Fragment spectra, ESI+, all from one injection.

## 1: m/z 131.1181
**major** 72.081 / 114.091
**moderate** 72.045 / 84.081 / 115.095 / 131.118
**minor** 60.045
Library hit: N-acetylputrescine; C6H14N2O; [M+H]+; CC(=O)NCCCCN. Eluted at 16 s.
Peak assignments: 60.045: C2H6NO+ (loss of C4H9N) | 72.045: C3H6NO+ (loss of C3H9N) | 72.081: C4H10N+ from *CCCCN | 84.081: C5H10N+ (loss of CH5NO) | 114.091: C6H12NO+ (loss of NH3) | 131.118: C6H15N2O+ precursor

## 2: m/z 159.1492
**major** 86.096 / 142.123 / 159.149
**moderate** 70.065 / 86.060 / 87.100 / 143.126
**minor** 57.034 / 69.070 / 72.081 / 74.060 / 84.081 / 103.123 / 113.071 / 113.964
Level 2: C3:0 Cadaverine | C8H18N2O | [M+H]+ | CCC(=O)NCCCCCN. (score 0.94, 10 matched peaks). Eluted at 16 s.
Peak assignments: 57.034: C3H5O+ | 69.070: C5H9+ (loss of C3H10N2O) | 74.060: C3H8NO+ (loss of C5H11N) | 86.060: C4H8NO+ from *CNC(=O)CC | 86.096: C5H12N+ from *CCCCCN | 103.123: C5H15N2+ from *NCCCCCN | 142.123: C8H16NO+ (loss of NH3) | 159.149: C8H19N2O+ precursor

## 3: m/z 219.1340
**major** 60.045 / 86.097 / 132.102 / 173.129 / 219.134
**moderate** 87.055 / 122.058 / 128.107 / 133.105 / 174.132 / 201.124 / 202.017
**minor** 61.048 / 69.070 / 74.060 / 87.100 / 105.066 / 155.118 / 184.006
[M+H]+, C9H18N2O4, CC(C)CC(NC(=O)C(N)CO)C(=O)O, Serylleucine [level 2] Stereochemistry is not determined. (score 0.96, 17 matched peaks). Eluted at 32 s.
Peak assignments: 60.045: C2H6NO+ | 69.070: C5H9+ | 74.060: C3H8NO+ | 86.097: C5H12N+ | 87.055: C3H7N2O+ | 105.066: C3H9N2O2+ | 128.107: C7H14NO+ (loss of C2H5NO3) | 132.102: C6H14NO2+ (loss of C3H5NO2) | 155.118: C8H15N2O+ (loss of CH2O2 + H2O) | 173.129: C8H17N2O2+ (loss of CH2O2) | 201.124: C9H17N2O3+ (loss of H2O) | 219.134: C9H19N2O4+ precursor

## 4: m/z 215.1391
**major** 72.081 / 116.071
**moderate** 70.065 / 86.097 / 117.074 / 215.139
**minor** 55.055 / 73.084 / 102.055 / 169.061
[M+H]+ of Valylproline (C10H18N2O3); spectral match. CC(C)C(N)C(=O)N1CCCC1C(=O)O. Class: Organic acids and derivatives / Carboxylic acids and derivatives. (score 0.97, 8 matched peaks). Eluted at 35 s.
Peak assignments: 55.055: C4H7+ | 70.065: C4H8N+ pyrrolinium (proline/pyrrolidine immonium) | 72.081: C4H10N+ valine immonium | 86.097: C5H12N+ | 116.071: C5H10NO2+ from *N1CCCC1C(=O)O | 215.139: C10H19N2O3+ precursor

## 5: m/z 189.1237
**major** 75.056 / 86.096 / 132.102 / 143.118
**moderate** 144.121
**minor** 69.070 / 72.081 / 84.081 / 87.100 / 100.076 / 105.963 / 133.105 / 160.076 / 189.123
Ion C8H17N2O3+, likely [M+H]+ of C8H16N2O3; structure open. Likely class: Carboxylic acids and derivatives. Eluted at 36 s.
Peak assignments: 69.070: C5H9+ | 75.056: C2H7N2O+ | 86.096: C5H12N+ | 132.102: C6H14NO2+ (loss of C2H3NO) | 143.118: C7H15N2O+ (loss of CH2O2) | 189.123: C8H17N2O3+ precursor
Possible structures for C8H16N2O3 [M+H]+ (probability): Gly-Ile, CCC(C)C(NC(=O)CN)C(=O)O: 15% | Gly-Leu, CC(C)CC(NC(=O)CN)C(=O)O: 12% | something else: 73%

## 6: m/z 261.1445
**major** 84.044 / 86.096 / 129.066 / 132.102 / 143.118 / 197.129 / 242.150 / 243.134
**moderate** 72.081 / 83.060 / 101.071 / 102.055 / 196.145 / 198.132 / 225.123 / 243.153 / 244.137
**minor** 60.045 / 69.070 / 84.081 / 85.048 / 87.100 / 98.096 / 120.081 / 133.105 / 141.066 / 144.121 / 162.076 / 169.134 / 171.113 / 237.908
Ion C11H21N2O5+, likely [M+H]+ of C11H20N2O5; structure open. Likely class: Carboxylic acids and derivatives. Eluted at 37 s.
Peak assignments: 60.045: C2H6NO+ | 72.081: C4H10N+ | 83.060: C4H7N2+ | 84.044: C4H6NO+ | 86.096: C5H12N+ | 101.071: C4H9N2O+ | 102.055: C4H8NO2+ | 129.066: C5H9N2O2+ | 132.102: C6H14NO2+ | 143.118: C7H15N2O+ | 162.076: C6H12NO4+ (loss of C5H9NO) | 197.129: C10H17N2O2+ (loss of CH2O2 + H2O) | 225.123: C11H17N2O3+ (loss of 2 H2O) | 243.134: C11H19N2O4+ (loss of H2O)
Possible structures for C11H20N2O5 [M+H]+ (probability): glutamylisoleucine, CCC(C)C(NC(=O)C(N)CCC(=O)O)C(=O)O: 43% | Glu-Leu, CC(C)CC(NC(=O)C(N)CCC(=O)O)C(=O)O: 3% | gamma-Glu-Ile, CCC(C)C(NC(=O)CCC(N)C(=O)O)C(=O)O: 3% | something else: 51%

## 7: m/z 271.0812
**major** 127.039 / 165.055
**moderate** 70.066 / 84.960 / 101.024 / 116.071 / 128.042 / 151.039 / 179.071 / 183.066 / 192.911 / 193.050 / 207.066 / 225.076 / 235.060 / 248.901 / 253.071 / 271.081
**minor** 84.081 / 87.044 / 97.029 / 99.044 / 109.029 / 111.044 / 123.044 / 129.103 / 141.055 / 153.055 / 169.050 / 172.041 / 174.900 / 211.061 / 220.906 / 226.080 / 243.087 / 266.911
The ion is C12H15O7+. Eluted at 39 s.
Peak assignments: 101.024: C4H5O3+ | 123.044: C7H7O2+ | 127.039: C6H7O3+ | 151.039: C8H7O3+ | 153.055: C8H9O3+ | 165.055: C9H9O3+ | 169.050: C8H9O4+ | 179.071: C10H11O3+ (loss of C2H4O4) | 183.066: C9H11O4+ (loss of C3H4O3) | 193.050: C10H9O4+ (loss of C2H6O3) | 207.066: C11H11O4+ (loss of CH2O2 + H2O) | 225.076: C11H13O5+ (loss of CH2O2) | 235.060: C12H11O5+ (loss of 2 H2O) | 253.071: C12H13O6+ (loss of H2O) | 271.081: C12H15O7+ precursor

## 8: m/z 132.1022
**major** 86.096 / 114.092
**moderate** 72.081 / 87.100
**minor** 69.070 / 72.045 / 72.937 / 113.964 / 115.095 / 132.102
Ion C6H14NO2+, likely [M+H]+ of C6H13NO2; structure open. Likely class: Carboxylic acids and derivatives. Eluted at 44 s.
Peak assignments: 72.081: C4H10N+ (loss of C2H4O2) | 86.096: C5H12N+ (loss of CH2O2) | 114.092: C6H12NO+ (loss of H2O) | 132.102: C6H14NO2+ precursor
Possible structures for C6H13NO2 [M+H]+ (probability): Leucine, CC(C)CC(N)C(=O)O: 24% | Isoleucine, CCC(C)C(N)C(=O)O: 10% | something else: 66%

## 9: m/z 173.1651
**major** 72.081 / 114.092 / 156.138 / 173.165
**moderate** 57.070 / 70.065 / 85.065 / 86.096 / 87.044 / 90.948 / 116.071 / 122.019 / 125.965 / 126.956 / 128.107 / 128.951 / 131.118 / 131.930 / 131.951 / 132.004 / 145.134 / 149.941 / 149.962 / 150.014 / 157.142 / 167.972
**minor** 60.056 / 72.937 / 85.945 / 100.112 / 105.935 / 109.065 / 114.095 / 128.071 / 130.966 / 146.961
Ion C9H21N2O+, likely [M+H]+ of C9H20N2O; structure open. Eluted at 44 s.
Peak assignments: 57.070: C4H9+ | 70.065: C4H8N+ | 72.081: C4H10N+ | 85.065: C5H9O+ (loss of C4H12N2) | 86.096: C5H12N+ (loss of C4H9NO) | 114.092: C6H12NO+ (loss of C3H9N) | 128.107: C7H14NO+ (loss of C2H7N) | 131.118: C6H15N2O+ (loss of C3H6) | 145.134: C7H17N2O+ (loss of C2H4) | 156.138: C9H18NO+ (loss of NH3) | 173.165: C9H21N2O+ precursor

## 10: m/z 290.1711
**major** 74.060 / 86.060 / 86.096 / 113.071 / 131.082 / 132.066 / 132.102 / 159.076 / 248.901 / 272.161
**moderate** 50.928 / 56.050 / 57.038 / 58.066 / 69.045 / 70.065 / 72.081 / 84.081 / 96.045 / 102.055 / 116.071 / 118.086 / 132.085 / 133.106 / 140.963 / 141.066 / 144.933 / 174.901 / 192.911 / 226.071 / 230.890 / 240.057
Ion C12H24N3O5+, likely [M+H]+ of C12H23N3O5; structure open. Likely class: Carboxylic acids and derivatives. Eluted at 46 s.
Peak assignments: 56.050: C3H6N+ | 58.066: C3H8N+ | 69.045: C3H5N2+ | 70.065: C4H8N+ | 72.081: C4H10N+ | 74.060: C3H8NO+ | 84.081: C5H10N+ | 86.060: C4H8NO+ | 86.096: C5H12N+ | 96.045: C5H6NO+ | 102.055: C4H8NO2+ | 113.071: C5H9N2O+ | 116.071: C5H10NO2+ | 118.086: C5H12NO2+ | 131.082: C5H11N2O2+ | 132.066: C5H10NO3+ | 132.102: C6H14NO2+ | 141.066: C6H9N2O2+ | 159.076: C6H11N2O3+ | 272.161: C12H22N3O4+ (loss of H2O)
Possible structures for C12H23N3O5 [M+H]+ (probability): Gly-Thr-Leu, CC(C)CC(NC(=O)C(NC(=O)CN)C(C)O)C(=O)O: 14% | Gly-Thr-Ile, CCC(C)C(NC(=O)C(NC(=O)CN)C(C)O)C(=O)O: 3% | something else: 83%

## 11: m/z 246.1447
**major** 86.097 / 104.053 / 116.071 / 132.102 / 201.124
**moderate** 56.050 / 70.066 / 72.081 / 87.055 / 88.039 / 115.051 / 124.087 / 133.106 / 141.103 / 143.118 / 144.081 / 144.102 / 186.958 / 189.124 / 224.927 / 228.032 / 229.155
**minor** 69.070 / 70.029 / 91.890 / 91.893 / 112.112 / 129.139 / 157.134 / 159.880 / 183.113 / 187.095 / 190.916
Ion C10H20N3O4+, likely [M+H]+ of C10H19N3O4; structure open. Eluted at 46 s.
Peak assignments: 56.050: C3H6N+ | 70.029: C3H4NO+ | 70.066: C4H8N+ | 72.081: C4H10N+ | 86.097: C5H12N+ | 87.055: C3H7N2O+ | 88.039: C3H6NO2+ | 112.112: C7H14N+ | 115.051: C4H7N2O2+ | 116.071: C5H10NO2+ | 124.087: C6H10N3+ | 129.139: C7H17N2+ | 132.102: C6H14NO2+ | 141.103: C7H13N2O+ | 143.118: C7H15N2O+ | 144.102: C7H14NO2+ | 157.134: C8H17N2O+ (loss of C2H3NO3) | 183.113: C9H15N2O2+ (loss of CH5NO2) | 189.124: C8H17N2O3+ (loss of C2H3NO) | 201.124: C9H17N2O3+ (loss of CH3NO)
Possible structures for C10H19N3O4 [M+H]+ (probability): Gly-Gly-Ile, CCC(C)C(NC(=O)CNC(=O)CN)C(=O)O: 11% | Gly-Gly-Leu, CC(C)CC(NC(=O)CNC(=O)CN)C(=O)O: 7% | something else: 82%

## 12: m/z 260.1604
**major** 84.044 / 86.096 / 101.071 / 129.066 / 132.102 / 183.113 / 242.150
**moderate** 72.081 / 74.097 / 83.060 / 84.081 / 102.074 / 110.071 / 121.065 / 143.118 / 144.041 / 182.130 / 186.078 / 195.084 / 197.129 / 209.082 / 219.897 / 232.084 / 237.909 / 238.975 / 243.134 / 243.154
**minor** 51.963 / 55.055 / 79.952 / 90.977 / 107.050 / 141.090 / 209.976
Ion C11H22N3O4+, likely [M+H]+ of C11H21N3O4; structure open. Likely class: Carboxylic acids and derivatives. Eluted at 48 s.
Peak assignments: 72.081: C4H10N+ | 74.097: C4H12N+ | 83.060: C4H7N2+ | 84.044: C4H6NO+ | 84.081: C5H10N+ | 86.096: C5H12N+ | 101.071: C4H9N2O+ | 107.050: C7H7O+ | 110.071: C5H8N3+ | 121.065: C8H9O+ | 129.066: C5H9N2O2+ | 132.102: C6H14NO2+ | 141.090: C8H13O2+ | 143.118: C7H15N2O+ | 144.041: C4H6N3O3+ | 182.130: C9H16N3O+ (loss of C2H6O3) | 183.113: C9H15N2O2+ (loss of C2H7NO2) | 197.129: C10H17N2O2+ (loss of CH5NO2) | 242.150: C11H20N3O3+ (loss of H2O) | 243.134: C11H19N2O4+ (loss of NH3)

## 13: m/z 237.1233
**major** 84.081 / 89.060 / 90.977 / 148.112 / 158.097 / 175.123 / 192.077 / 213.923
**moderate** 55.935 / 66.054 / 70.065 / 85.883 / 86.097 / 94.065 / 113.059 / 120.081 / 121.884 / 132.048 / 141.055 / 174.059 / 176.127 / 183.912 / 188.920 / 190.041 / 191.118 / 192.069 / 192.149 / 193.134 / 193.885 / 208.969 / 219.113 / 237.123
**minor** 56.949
The ion is C12H17N2O3+. Eluted at 52 s.
Peak assignments: 70.065: C4H8N+ | 84.081: C5H10N+ | 86.097: C5H12N+ | 94.065: C6H8N+ | 113.059: C6H9O2+ | 120.081: C8H10N+ | 141.055: C7H9O3+ (loss of C5H8N2) | 148.112: C10H14N+ (loss of C2H3NO3) | 158.097: C11H12N+ (loss of CH5NO3) | 175.123: C11H15N2+ (loss of CH2O3) | 191.118: C11H15N2O+ (loss of CH2O2) | 193.134: C11H17N2O+ (loss of CO2) | 219.113: C12H15N2O2+ (loss of H2O) | 237.123: C12H17N2O3+ precursor

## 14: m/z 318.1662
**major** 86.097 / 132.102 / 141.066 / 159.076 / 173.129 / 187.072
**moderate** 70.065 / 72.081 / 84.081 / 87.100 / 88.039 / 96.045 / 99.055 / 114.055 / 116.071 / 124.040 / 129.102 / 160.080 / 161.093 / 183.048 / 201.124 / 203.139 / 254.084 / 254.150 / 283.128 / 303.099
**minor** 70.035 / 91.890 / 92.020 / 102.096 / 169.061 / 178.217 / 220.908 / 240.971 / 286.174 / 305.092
Ion C13H24N3O6+, likely [M+H]+ of C13H23N3O6; structure open. Eluted at 52 s.
Peak assignments: 70.065: C4H8N+ | 72.081: C4H10N+ | 84.081: C5H10N+ | 86.097: C5H12N+ | 88.039: C3H6NO2+ | 96.045: C5H6NO+ | 99.055: C4H7N2O+ | 114.055: C5H8NO2+ | 116.071: C5H10NO2+ | 124.040: C6H6NO2+ | 129.102: C6H13N2O+ | 132.102: C6H14NO2+ | 141.066: C6H9N2O2+ | 159.076: C6H11N2O3+ | 161.093: C6H13N2O3+ | 169.061: C7H9N2O3+ | 173.129: C8H17N2O2+ | 187.072: C7H11N2O4+ | 201.124: C9H17N2O3+ | 203.139: C9H19N2O3+ | 254.150: C12H20N3O3+ (loss of CH2O2 + H2O)

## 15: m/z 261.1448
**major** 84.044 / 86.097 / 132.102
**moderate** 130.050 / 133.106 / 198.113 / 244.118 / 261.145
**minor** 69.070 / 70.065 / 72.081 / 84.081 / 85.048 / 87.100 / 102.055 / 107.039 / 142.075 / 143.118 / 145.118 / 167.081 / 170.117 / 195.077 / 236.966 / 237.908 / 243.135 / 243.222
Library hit: gamma-Glutamylleucine; C11H20N2O5; [M+H]+; CC(C)CC(NC(=O)CCC(N)C(=O)O)C(=O)O. Stereochemistry is not determined. (Organic acids and derivatives / Carboxylic acids and derivatives). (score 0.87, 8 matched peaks). Eluted at 59 s.
Peak assignments: 84.044: C4H6NO+ | 86.097: C5H12N+ | 102.055: C4H8NO2+ | 130.050: C5H8NO3+ | 132.102: C6H14NO2+ | 170.117: C9H16NO2+ (loss of C2H5NO3) | 198.113: C10H16NO3+ (loss of CH5NO2) | 243.135: C11H19N2O4+ (loss of H2O) | 244.118: C11H18NO5+ (loss of NH3) | 261.145: C11H21N2O5+ precursor

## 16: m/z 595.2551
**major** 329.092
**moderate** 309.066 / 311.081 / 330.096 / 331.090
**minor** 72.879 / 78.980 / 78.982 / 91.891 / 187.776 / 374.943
No confident match or formula. Eluted at 61 s.

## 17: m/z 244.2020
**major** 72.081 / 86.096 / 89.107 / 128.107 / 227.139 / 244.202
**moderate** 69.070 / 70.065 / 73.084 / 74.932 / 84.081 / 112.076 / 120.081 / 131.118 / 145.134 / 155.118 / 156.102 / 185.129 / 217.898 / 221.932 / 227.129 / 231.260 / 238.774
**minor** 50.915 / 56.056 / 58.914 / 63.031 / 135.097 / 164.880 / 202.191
Ion C12H26N3O2+, likely [M+H]+ of C12H25N3O2; structure open. Likely class: Carboxylic acids and derivatives. Eluted at 62 s.
Peak assignments: 69.070: C5H9+ | 70.065: C4H8N+ | 72.081: C4H10N+ | 84.081: C5H10N+ | 86.096: C5H12N+ | 89.107: C4H13N2+ | 112.076: C6H10NO+ | 120.081: C8H10N+ | 128.107: C7H14NO+ | 131.118: C6H15N2O+ | 145.134: C7H17N2O+ (loss of C5H9NO) | 155.118: C8H15N2O+ (loss of C4H11NO) | 156.102: C8H14NO2+ (loss of C4H12N2) | 185.129: C9H17N2O2+ (loss of C3H9N) | 202.191: C10H24N3O+ (loss of C2H2O) | 244.202: C12H26N3O2+ precursor
Possible structures for C12H25N3O2 [M+H]+ (probability): CC(=O)NC(CC(C)C)C(=O)NCCCCN (in silico): 12% | CCC(C)C(NC(C)=O)C(=O)NCCCCN (in silico): 6% | something else: 82%

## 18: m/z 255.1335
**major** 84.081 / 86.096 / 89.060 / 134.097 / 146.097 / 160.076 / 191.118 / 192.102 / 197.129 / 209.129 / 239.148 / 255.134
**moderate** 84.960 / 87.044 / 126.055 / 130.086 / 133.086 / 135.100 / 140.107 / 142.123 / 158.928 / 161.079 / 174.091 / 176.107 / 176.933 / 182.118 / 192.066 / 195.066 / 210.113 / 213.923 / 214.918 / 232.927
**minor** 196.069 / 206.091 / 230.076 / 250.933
The ion is C12H19N2O4+. Eluted at 63 s.
Peak assignments: 84.081: C5H10N+ | 86.096: C5H12N+ | 87.044: C4H7O2+ | 89.060: C4H9O2+ | 126.055: C6H8NO2+ | 130.086: C6H12NO2+ | 133.086: C6H13O3+ | 134.097: C9H12N+ | 140.107: C8H14NO+ | 142.123: C8H16NO+ | 146.097: C10H12N+ | 160.076: C10H10NO+ (loss of C2H9NO3) | 174.091: C11H12NO+ (loss of CH7NO3) | 176.107: C11H14NO+ (loss of CH5NO3) | 182.118: C10H16NO2+ (loss of C2H3NO2) | 191.118: C11H15N2O+ (loss of CH2O2 + H2O) | 192.066: C10H10NO3+ (loss of C2H9NO) | 192.102: C11H14NO2+ (loss of CH5NO2) | 195.066: C10H11O4+ (loss of C2H8N2) | 197.129: C10H17N2O2+ (loss of C2H2O2) | 209.129: C11H17N2O2+ (loss of CH2O2) | 210.113: C11H16NO3+ (loss of CH3NO) | 255.134: C12H19N2O4+ precursor

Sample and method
Organism or sample type: Homo sapiens
Instrument: Q Exactive
Preparation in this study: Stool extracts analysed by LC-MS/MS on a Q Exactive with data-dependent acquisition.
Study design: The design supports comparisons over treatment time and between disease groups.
Run details: clinical group: Crohn's disease; material: feces; time: week 2
Data set: Untargeted Metabolomics Samples UCSD
Repository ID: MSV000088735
